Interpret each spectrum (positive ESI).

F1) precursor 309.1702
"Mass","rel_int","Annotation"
"95.086","41.4","C7H11+"
"119.086","52.3","C9H11+"
"121.102","42.6","C9H13+"
"145.101","44.2","C11H13+"
"161.096","63.0","C11H13O+"
"171.117","60.6","C13H15+"
"175.112","52.0","C12H15O+"
"189.091","64.6","C12H13O2+"
"189.128","60.4","C13H17O+"
"203.143","44.8","C14H19O+"
"217.086","55.5",""
"217.122","68.7","C14H17O2+ loss of C3H8O3"
"231.138","100.0","C15H19O2+ loss of C2H6O3"
"249.148","58.2","C15H21O3+ loss of C2H4O2"
"259.134","64.9","C16H19O3+ loss of CH6O2"
"277.144","91.7","C16H21O4+ loss of CH4O"
"291.160","53.3","C17H23O4+ loss of H2O"
"309.170","68.9","C17H25O5+ precursor"
The ion is C17H25O5+. Confidence 1.00. Retention time: 283 s.

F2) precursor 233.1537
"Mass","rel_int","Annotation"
"79.055","10.2","C6H7+"
"81.071","37.6","C6H9+"
"83.050","11.7","C5H7O+"
"109.065","19.9","C7H9O+"
"123.081","19.3","C8H11O+"
"127.076","23.4","C7H11O2+"
"131.086","18.1","C10H11+"
"133.101","14.2","C10H13+"
"135.081","12.2","C9H11O+ loss of C6H10O"
"145.101","19.7","C11H13+ loss of C4H8O2"
"157.101","9.0","C12H13+ loss of C3H8O2"
"173.097","11.4","C12H13O+ loss of C3H8O"
"173.133","86.7","C13H17+ loss of C2H4O2"
"182.109","9.5",""
"191.143","100.0","C13H19O+ loss of C2H2O"
"197.133","41.0","C15H17+ loss of 2 H2O"
"215.143","74.3","C15H19O+ loss of H2O"
"233.154","51.0","C15H21O2+ precursor"
The ion is C15H21O2+. Confidence 1.00. Retention time: 283 s.

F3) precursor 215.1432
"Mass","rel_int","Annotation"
"81.071","6.8","C6H9+"
"95.086","4.1","C7H11+"
"109.065","4.2","C7H9O+"
"109.102","4.5","C8H13+"
"131.086","4.6","C10H11+ loss of C5H8O"
"145.101","10.4","C11H13+ loss of C4H6O"
"155.086","5.2","C12H11+ loss of C3H8O"
"157.101","6.3","C12H13+ loss of C3H6O"
"159.117","4.5","C12H15+ loss of C3H4O"
"169.101","4.9","C13H13+ loss of C2H6O"
"173.096","14.9","C12H13O+ loss of C3H6"
"173.133","14.8","C13H17+ loss of C2H2O"
"182.110","6.4","C14H14+•"
"183.044","6.9",""
"187.112","4.5","C13H15O+ loss of C2H4"
"187.148","5.0","C14H19+ loss of CO"
"197.133","17.7","C15H17+ loss of H2O"
"215.144","100.0","C15H19O+ precursor"
The ion is C15H19O+. Likely class: Prenol lipids. Confidence 1.00. Retention time: 284 s.

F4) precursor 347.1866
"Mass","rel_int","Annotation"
"81.071","21.2","C6H9+"
"95.086","20.3","C7H11+"
"107.086","24.5","C8H11+"
"119.086","26.0","C9H11+"
"121.102","24.7","C9H13+"
"135.081","21.5","C9H11O+"
"145.101","22.4","C11H13+"
"227.143","21.9","C16H19O+"
"255.138","21.0","C17H19O2+ loss of C3H8O3"
"269.154","35.1","C18H21O2+ loss of C2H6O3"
"283.170","26.1","C19H23O2+ loss of CH2O2 + H2O"
"287.165","27.5","C18H23O3+ loss of C2H4O2"
"297.149","23.8","C19H21O3+ loss of CH6O2"
"301.181","33.5","C19H25O3+ loss of CH2O2"
"315.159","21.8","C19H23O4+ loss of CH4O"
"329.175","57.1","C20H25O4+ loss of H2O"
"329.212","28.7",""
"347.185","100.0","C20H27O5+ precursor"
The ion is C20H27O5+. Confidence 0.99. Retention time: 286 s.

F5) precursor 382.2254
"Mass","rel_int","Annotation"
"119.086","25.2","C9H11+"
"133.101","26.6","C10H13+"
"159.117","26.4","C12H15+"
"227.143","27.7",""
"269.154","28.0","C18H21O2+"
"287.129","28.8","C17H19O4+ loss of C3H13NO2"
"287.165","53.6","C18H23O3+ loss of C2H9NO3"
"301.181","38.9","C19H25O3+ loss of CH7NO3"
"305.173","26.9",""
"315.160","53.1","C19H23O4+ loss of CH9NO2"
"319.191","37.6","C19H27O4+ loss of CH5NO2"
"329.175","40.1","C20H25O4+ loss of 2 H2O + NH3"
"329.212","35.2",""
"333.133","31.9",""
"333.171","44.5","C19H25O5+ loss of CH7NO"
"347.186","100.0","C20H27O5+ loss of H2O + NH3"
"347.222","31.8",""
"365.197","54.6","C20H29O6+ loss of NH3"
C20H32NO6+; most likely C20H28O6 as [M+NH4]+. No structure assigned. Confidence 0.95. Retention time: 286 s.

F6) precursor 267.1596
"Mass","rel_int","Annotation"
"107.086","52.3","C8H11+"
"119.086","63.9","C9H11+"
"121.101","46.3","C9H13+"
"133.101","64.3","C10H13+"
"147.081","47.3","C10H11O+"
"147.117","58.1","C11H15+"
"149.096","45.4","C10H13O+"
"161.096","57.8","C11H13O+"
"161.133","49.7","C12H17+"
"165.128","49.7","C11H17O+"
"175.112","50.1","C12H15O+ loss of C3H8O3"
"189.128","74.1","C13H17O+ loss of C2H6O3"
"207.101","46.8","C12H15O3+ loss of C3H8O"
"207.138","81.6","C13H19O2+ loss of C2H4O2"
"221.154","48.8","C14H21O2+ loss of CH2O2"
"235.133","64.8",""
"249.149","100.0","C15H21O3+ loss of H2O"
"267.160","87.9","C15H23O4+ precursor"
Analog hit: artemisinin | CC1CCC2C(C)C(=O)OC3OC4(C)CCC1C32OO4 | [M+H-H2O]+ | delta +2.0157 | +H2. (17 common, 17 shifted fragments) Ion formula C15H23O4+. The formula is firmer than the structure. Retention time: 287 s.

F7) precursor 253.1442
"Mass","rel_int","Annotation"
"105.070","33.1","C8H9+"
"107.086","39.1","C8H11+"
"115.076","32.7","C6H11O2+"
"119.086","45.0","C9H11+"
"121.102","31.7","C9H13+"
"133.102","65.7","C10H13+"
"137.060","37.4","C8H9O2+"
"147.117","43.0","C11H15+"
"151.112","32.0","C10H15O+"
"161.096","59.5","C11H13O+ loss of C3H8O3"
"175.112","84.5","C12H15O+ loss of C2H6O3"
"179.107","54.6","C11H15O2+ loss of C3H6O2"
"193.123","74.9","C12H17O2+ loss of C2H4O2"
"203.107","32.6","C13H15O2+ loss of CH6O2"
"221.118","100.0","C13H17O3+ loss of CH4O"
"235.133","34.6","C14H19O3+ loss of H2O"
"235.169","43.4",""
"253.142","32.0","C14H21O4+ precursor"
The ion is C14H21O4+. Confidence 1.00. Retention time: 287 s.

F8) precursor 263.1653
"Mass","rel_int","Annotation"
"119.086","32.7","C9H11+"
"143.086","31.2","C11H11+"
"145.102","25.9","C11H13+"
"157.101","33.3","C12H13+"
"161.096","41.8","C11H13O+"
"175.112","35.5","C12H15O+ loss of C4H8O2"
"185.133","25.1","C14H17+ loss of C2H6O3"
"189.091","96.1","C12H13O2+ loss of C4H10O"
"189.127","31.0","C13H17O+ loss of C3H6O2"
"203.071","26.4",""
"203.107","60.4","C13H15O2+ loss of C3H8O"
"203.143","37.3","C14H19O+ loss of C2H4O2"
"217.123","25.1",""
"217.158","26.8","C15H21O+ loss of CH2O2"
"231.102","31.5",""
"245.117","30.8",""
"245.154","49.5","C16H21O2+ loss of H2O"
"263.165","100.0","C16H23O3+ precursor"
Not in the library, but it fragments like Damsin (C=C1C(=O)OC2C1CCC(C)C1CCC(=O)C12C) offset by +14.0157 = +CH2. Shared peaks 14, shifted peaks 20. Ion C16H23O3+, neutral C16H22O3. The scaffold is a hypothesis. Retention time: 287 s.

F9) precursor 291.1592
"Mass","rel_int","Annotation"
"119.086","24.6","C9H11+"
"145.101","24.1","C11H13+"
"157.101","26.7","C12H13+"
"171.117","27.5","C13H15+"
"185.133","22.3","C14H17+"
"189.091","24.3","C12H13O2+"
"213.128","27.6","C15H17O+ loss of C2H6O3"
"217.086","27.1","C13H13O3+ loss of C4H10O"
"217.122","23.4","C14H17O2+ loss of C3H6O2"
"231.102","57.2","C14H15O3+ loss of C3H8O"
"231.138","41.7","C15H19O2+ loss of C2H4O2"
"245.154","28.1","C16H21O2+ loss of CH2O2"
"259.097","43.5",""
"259.133","27.7","C16H19O3+ loss of CH4O"
"273.149","43.1","C17H21O3+ loss of H2O"
"273.185","32.7",""
"274.156","27.2","C17H22O3+•"
"291.159","100.0","C17H23O4+ precursor"
The ion is C17H23O4+. Confidence 1.00. Retention time: 288 s.

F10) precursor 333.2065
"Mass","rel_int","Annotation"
"119.086","33.0","C9H11+"
"133.101","27.7","C10H13+"
"145.102","33.0","C11H13+"
"149.097","26.4","C10H13O+"
"157.101","28.9","C12H13+"
"159.117","26.7","C12H15+"
"213.128","32.5","C15H17O+"
"227.143","26.5","C16H19O+"
"241.123","27.6",""
"255.139","31.2","C17H19O2+ loss of C3H10O2"
"269.191","32.3","C19H25O+ loss of CH2O2 + H2O"
"287.201","38.1","C19H27O2+ loss of CH2O2"
"297.186","33.7","C20H25O2+ loss of 2 H2O"
"301.144","35.4",""
"301.181","30.7","C19H25O3+ loss of CH4O"
"315.159","29.9",""
"315.196","66.1","C20H27O3+ loss of H2O"
"333.206","100.0","C20H29O4+ precursor"
The ion is C20H29O4+. Confidence 1.00. Retention time: 290 s.

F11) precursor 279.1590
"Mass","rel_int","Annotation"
"131.086","38.1","C10H11+"
"145.101","59.3","C11H13+"
"149.096","64.2","C10H13O+"
"159.117","57.9","C12H15+"
"163.112","47.7","C11H15O+"
"187.112","52.8","C13H15O+ loss of C3H8O3"
"191.107","35.2","C12H15O2+ loss of C4H8O2"
"201.128","63.6","C14H17O+ loss of C2H6O3"
"205.123","47.3","C13H17O2+ loss of C3H6O2"
"219.066","64.3",""
"219.102","48.9","C13H15O3+ loss of C3H8O"
"219.138","78.0","C14H19O2+ loss of C2H4O2"
"229.123","46.1","C15H17O2+ loss of CH6O2"
"247.133","81.0","C15H19O3+ loss of CH4O"
"247.169","55.5",""
"261.149","54.9","C16H21O3+ loss of H2O"
"261.184","36.4",""
"279.159","100.0","C16H23O4+ precursor"
The ion is C16H23O4+. Confidence 1.00. Retention time: 290 s.

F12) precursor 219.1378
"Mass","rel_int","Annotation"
"94.066","14.7",""
"105.070","17.8","C8H9+"
"107.086","16.4","C8H11+"
"119.086","21.3","C9H11+"
"121.101","14.9","C9H13+ loss of C5H6O2"
"131.086","30.7","C10H11+ loss of C4H8O2"
"133.101","19.1","C10H13+ loss of C4H6O2"
"145.101","35.3","C11H13+ loss of C3H6O2"
"149.060","22.4","C9H9O2+ loss of C5H10"
"159.081","28.7","C11H11O+ loss of C3H8O"
"159.117","55.9","C12H15+ loss of C2H4O2"
"173.133","30.8","C13H17+ loss of CH2O2"
"177.091","18.3","C11H13O2+ loss of C3H6"
"177.127","27.9","C12H17O+ loss of C2H2O"
"201.092","16.7",""
"201.128","39.6","C14H17O+ loss of H2O"
"201.163","18.6",""
"219.137","100.0","C14H19O2+ precursor"
The ion is C14H19O2+. Confidence 1.00. Retention time: 290 s.

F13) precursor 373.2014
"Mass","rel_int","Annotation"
"93.071","12.9","C7H9+"
"95.086","15.1","C7H11+"
"105.071","12.4","C8H9+"
"107.086","14.0","C8H11+"
"109.102","13.0","C8H13+"
"119.086","16.8","C9H11+"
"121.101","13.2","C9H13+"
"123.081","12.9","C8H11O+"
"133.101","15.4","C10H13+"
"135.081","17.8","C9H11O+"
"145.101","16.7","C11H13+"
"295.169","12.6","C20H23O2+ loss of C2H6O3"
"313.180","14.7","C20H25O3+ loss of C2H4O2"
"327.196","13.2","C21H27O3+ loss of CH2O2"
"341.176","13.8","C21H25O4+ loss of CH4O"
"355.190","19.3","C22H27O4+ loss of H2O"
"355.222","16.6",""
"373.200","100.0","C22H29O5+ precursor"
The ion is C22H29O5+. Confidence 1.00. Retention time: 291 s.

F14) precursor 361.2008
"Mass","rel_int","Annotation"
"107.086","29.3","C8H11+"
"119.086","29.4","C9H11+"
"121.101","23.0","C9H13+"
"135.081","35.3","C9H11O+"
"147.117","22.2","C11H15+"
"157.102","26.6","C12H13+"
"241.122","23.6","C16H17O2+"
"269.118","26.2",""
"283.134","23.3","C18H19O3+ loss of C3H10O2"
"283.170","32.5","C19H23O2+ loss of C2H6O3"
"297.185","26.0","C20H25O2+ loss of CH2O2 + H2O"
"301.181","23.2","C19H25O3+ loss of C2H4O2"
"315.196","26.2","C20H27O3+ loss of CH2O2"
"325.180","22.6","C21H25O3+ loss of 2 H2O"
"329.176","28.2","C20H25O4+ loss of CH4O"
"343.191","52.9","C21H27O4+ loss of H2O"
"343.228","23.0",""
"361.201","100.0","C21H29O5+ precursor"
The ion is C21H29O5+. Confidence 1.00. Retention time: 292 s.

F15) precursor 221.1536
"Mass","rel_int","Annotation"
"93.071","15.5","C7H9+"
"105.070","20.3","C8H9+"
"107.086","42.7","C8H11+"
"119.086","24.0","C9H11+"
"121.101","12.4","C9H13+"
"123.117","15.9","C9H15+ loss of C5H6O2"
"125.096","95.7","C8H13O+ loss of C6H8O"
"133.101","93.5","C10H13+ loss of C4H8O2"
"135.081","16.9","C9H11O+ loss of C5H10O"
"147.081","22.0","C10H11O+ loss of C4H10O"
"147.117","16.2","C11H15+ loss of C3H6O2"
"151.112","14.1","C10H15O+ loss of C4H6O"
"161.096","67.7","C11H13O+ loss of C3H8O"
"161.133","27.0","C12H17+ loss of C2H4O2"
"175.148","19.6","C13H19+ loss of CH2O2"
"189.092","11.8",""
"203.143","100.0","C14H19O+ loss of H2O"
"221.154","82.6","C14H21O2+ precursor"
The ion is C14H21O2+. Confidence 1.00. Retention time: 296 s.

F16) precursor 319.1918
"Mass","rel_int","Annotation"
"81.071","25.9","C6H9+"
"93.071","25.0","C7H9+"
"107.086","27.8","C8H11+"
"119.086","31.4","C9H11+"
"121.101","27.4","C9H13+"
"133.101","31.9","C10H13+"
"157.101","33.2","C12H13+"
"199.112","29.7","C14H15O+"
"213.127","25.0","C15H17O+"
"241.123","26.3","C16H17O2+ loss of C3H10O2"
"259.133","32.2","C16H19O3+ loss of C3H8O"
"259.169","30.9","C17H23O2+ loss of C2H4O2"
"273.185","31.0","C18H25O2+ loss of CH2O2"
"287.128","29.6",""
"287.165","34.0","C18H23O3+ loss of CH4O"
"301.180","55.6","C19H25O3+ loss of H2O"
"301.216","25.9",""
"319.190","100.0","C19H27O4+ precursor"
The ion is C19H27O4+. Confidence 1.00. Retention time: 297 s.

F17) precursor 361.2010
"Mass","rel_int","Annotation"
"93.070","25.7","C7H9+"
"95.086","32.6","C7H11+"
"107.086","24.5","C8H11+"
"109.102","24.9","C8H13+"
"119.086","34.4","C9H11+"
"121.101","33.5","C9H13+"
"133.101","28.9","C10H13+"
"145.101","27.7","C11H13+"
"159.117","30.5","C12H15+"
"227.107","27.3","C15H15O2+"
"241.122","24.4","C16H17O2+"
"283.170","52.3","C19H23O2+ loss of C2H6O3"
"301.180","27.9","C19H25O3+ loss of C2H4O2"
"311.165","27.8","C20H23O3+ loss of CH6O2"
"315.193","28.7",""
"329.175","45.5","C20H25O4+ loss of CH4O"
"343.191","45.1","C21H27O4+ loss of H2O"
"361.201","100.0","C21H29O5+ precursor"
The ion is C21H29O5+. Confidence 1.00. Retention time: 298 s.

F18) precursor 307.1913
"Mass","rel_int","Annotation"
"95.086","45.7","C7H11+"
"105.034","38.4","C7H5O+"
"107.086","41.9","C8H11+"
"119.086","49.5","C9H11+"
"145.101","49.0","C11H13+"
"159.117","52.8","C12H15+"
"173.097","38.2","C12H13O+"
"187.112","70.8","C13H15O+"
"215.107","64.3",""
"229.123","52.6","C15H17O2+ loss of C3H10O2"
"229.159","39.0","C16H21O+ loss of C2H6O3"
"247.133","65.1","C15H19O3+ loss of C3H8O"
"247.171","40.6","C16H23O2+ loss of C2H4O2"
"261.185","40.4","C17H25O2+ loss of CH2O2"
"271.170","45.1","C18H23O2+ loss of 2 H2O"
"275.128","55.5",""
"289.181","85.9","C18H25O3+ loss of H2O"
"307.190","100.0","C18H27O4+ precursor"
The ion is C18H27O4+. Confidence 0.99. Retention time: 300 s.

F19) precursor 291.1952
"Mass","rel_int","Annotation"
"119.086","32.0","C9H11+"
"121.065","27.7","C8H9O+"
"133.101","22.6","C10H13+"
"157.101","35.2","C12H13+"
"159.117","23.9","C12H15+"
"161.096","22.0","C11H13O+"
"171.117","32.9","C13H15+"
"199.112","24.6",""
"213.128","27.4","C15H17O+ loss of C3H10O2"
"217.123","45.9","C14H17O2+ loss of C4H10O"
"231.102","38.5",""
"231.138","42.6","C15H19O2+ loss of C3H8O"
"231.174","25.3","C16H23O+ loss of C2H4O2"
"245.155","31.1","C16H21O2+ loss of C2H6O"
"259.134","47.1",""
"273.149","26.1",""
"273.186","48.7","C18H25O2+ loss of H2O"
"291.196","100.0","C18H27O3+ precursor"
The ion is C18H27O3+. Confidence 1.00. Retention time: 301 s.

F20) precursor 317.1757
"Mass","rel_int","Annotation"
"95.086","19.1","C7H11+"
"107.086","20.7","C8H11+"
"119.086","22.5","C9H11+"
"133.102","26.9","C10H13+"
"145.101","19.1","C11H13+"
"159.117","17.8","C12H15+"
"161.096","20.4","C11H13O+"
"197.134","18.3","C15H17+"
"211.150","15.9","C16H19+"
"239.144","17.0","C17H19O+ loss of C2H6O3"
"250.074","29.9",""
"257.155","23.4","C17H21O2+ loss of C2H4O2"
"271.170","20.1","C18H23O2+ loss of CH2O2"
"271.204","16.1",""
"285.147","16.5",""
"299.166","33.3","C19H23O3+ loss of H2O"
"299.202","29.0",""
"317.175","100.0","C19H25O4+ precursor"
The ion is C19H25O4+. Confidence 0.92. Retention time: 302 s.

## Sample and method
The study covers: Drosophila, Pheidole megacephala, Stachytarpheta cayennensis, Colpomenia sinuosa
Instrument: Q Exactive
Preparation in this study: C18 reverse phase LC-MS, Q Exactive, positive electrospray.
Latitude and longitude as deposited: 21.64 N, 158.06 W
Material: seawater dissolved organic matter
Extract: methanol (100%)
Method: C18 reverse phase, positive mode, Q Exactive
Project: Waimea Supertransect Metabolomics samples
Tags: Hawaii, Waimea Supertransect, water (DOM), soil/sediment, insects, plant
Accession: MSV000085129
